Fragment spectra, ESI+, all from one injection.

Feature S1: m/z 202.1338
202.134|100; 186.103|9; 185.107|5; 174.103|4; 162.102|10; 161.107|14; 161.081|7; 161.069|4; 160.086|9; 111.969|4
Tentative composition C12H16N3+. RT 824 s.
Peak assignments: 202.134 C12H16N3+ precursor; 186.103 C11H12N3+ (CH4 lost); 185.107 C12H13N2+ (NH3 lost); 174.103 C10H12N3+ (C2H4 lost); 162.102 C9H12N3+ (C3H4 lost); 161.107 C10H13N2+ (C2H3N lost); 160.086 C9H10N3+ (C3H6 lost)

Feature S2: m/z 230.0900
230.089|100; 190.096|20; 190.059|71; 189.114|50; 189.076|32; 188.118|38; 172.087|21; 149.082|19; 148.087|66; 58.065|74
Ion formula C10H13N3NaO2+; adduct and structure open. Another ion of the same compound would help confirm this. RT 825 s.
Peak assignments: 230.089 C10H13N3NaO2+ precursor; 190.096 C10H12N3O+ (HNaO lost); 190.059 C7H9N3NaO2+ (C3H4 lost); 189.076 C9H12NNaO2+•; 172.087 C10H10N3+ (H3NaO2 lost); 148.087 C8H10N3+ (C2H3NaO2 lost); 58.065 C3H8N+ (C7H5N2NaO2 lost)

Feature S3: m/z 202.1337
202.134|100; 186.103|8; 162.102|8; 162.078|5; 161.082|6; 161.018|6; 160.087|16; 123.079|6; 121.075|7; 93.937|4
Ion formula C12H16N3+; adduct and structure open. RT 783 s.
Chance of each structure for C12H17N3O [M+H-H2O]+: Cimaterol, CC(C)NCC(O)c1ccc(N)c(C#N)c1, p=0.28; something else, p=0.72
Peak assignments: 202.134 C12H16N3+ precursor; 186.103 C11H12N3+ (CH4 lost); 162.102 C9H12N3+ (C3H4 lost); 160.087 C9H10N3+ (C3H6 lost); 123.079 C6H9N3+•; 121.075 C7H9N2+ (C5H7N lost)

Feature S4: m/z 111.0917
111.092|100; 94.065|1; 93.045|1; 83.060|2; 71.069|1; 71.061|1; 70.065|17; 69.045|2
Ion formula C6H11N2+; adduct and structure open. RT 826 s.
Peak assignments: 111.092 C6H11N2+ precursor; 94.065 C6H8N+ (NH3 lost); 83.060 C4H7N2+ (C2H4 lost); 71.061 C3H7N2+ (C3H4 lost); 70.065 C4H8N+ (C2H3N lost); 69.045 C3H5N2+ (C3H6 lost)

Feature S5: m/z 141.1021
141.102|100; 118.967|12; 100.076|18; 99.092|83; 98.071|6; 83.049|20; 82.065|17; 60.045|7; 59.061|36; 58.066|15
Ion formula C7H13N2O+; adduct and structure open. RT 826 s.
Peak assignments: 141.102 C7H13N2O+ precursor; 100.076 C5H10NO+ (C2H3N lost); 99.092 C5H11N2+ (C2H2O lost); 83.049 C5H7O+ (C2H6N2 lost); 82.065 C5H8N+ (C2H5NO lost); 60.045 C2H6NO+ (C5H7N lost); 59.061 C2H7N2+ (C5H6O lost); 58.066 C3H8N+ (C4H5NO lost)

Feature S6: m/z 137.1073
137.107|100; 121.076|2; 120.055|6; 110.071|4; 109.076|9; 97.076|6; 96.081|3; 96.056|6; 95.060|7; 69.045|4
Ion formula C8H13N2+; adduct and structure open. RT 831 s.
Peak assignments: 137.107 C8H13N2+ precursor; 121.076 C7H9N2+ (CH4 lost); 109.076 C6H9N2+ (C2H4 lost); 97.076 C5H9N2+ (C3H4 lost); 96.081 C6H10N+ (C2H3N lost); 95.060 C5H7N2+ (C3H6 lost); 69.045 C3H5N2+ (C5H8 lost)

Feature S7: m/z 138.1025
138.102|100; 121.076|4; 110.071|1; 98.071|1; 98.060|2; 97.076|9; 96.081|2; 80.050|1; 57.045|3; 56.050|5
Ion formula C7H12N3+; adduct and structure open. RT 826 s.
Peak assignments: 138.102 C7H12N3+ precursor; 121.076 C7H9N2+ (NH3 lost); 110.071 C5H8N3+ (C2H4 lost); 98.071 C4H8N3+ (C3H4 lost); 97.076 C5H9N2+ (C2H3N lost); 96.081 C6H10N+ (CH2N2 lost); 80.050 C5H6N+ (C2H6N2 lost); 57.045 C2H5N2+ (C5H7N lost); 56.050 C3H6N+ (C4H6N2 lost)

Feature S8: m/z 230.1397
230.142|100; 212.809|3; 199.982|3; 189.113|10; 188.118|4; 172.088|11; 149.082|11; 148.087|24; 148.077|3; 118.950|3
Ion formula C12H16N5+; adduct and structure open. RT 842 s.
Peak assignments: 230.142 C12H16N5+ precursor; 189.113 C10H13N4+ (C2H3N lost); 188.118 C11H14N3+ (CH2N2 lost); 172.088 C10H10N3+ (C2H6N2 lost); 149.082 C7H9N4+ (C5H7N lost); 148.087 C8H10N3+ (C4H6N2 lost)

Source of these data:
MS platform: Q Exactive
Sample metadata: method: C18 RP-UHPLC positive, Q Exactive; run type: blank
Data set: cheese cultures - Jan 2018
MassIVE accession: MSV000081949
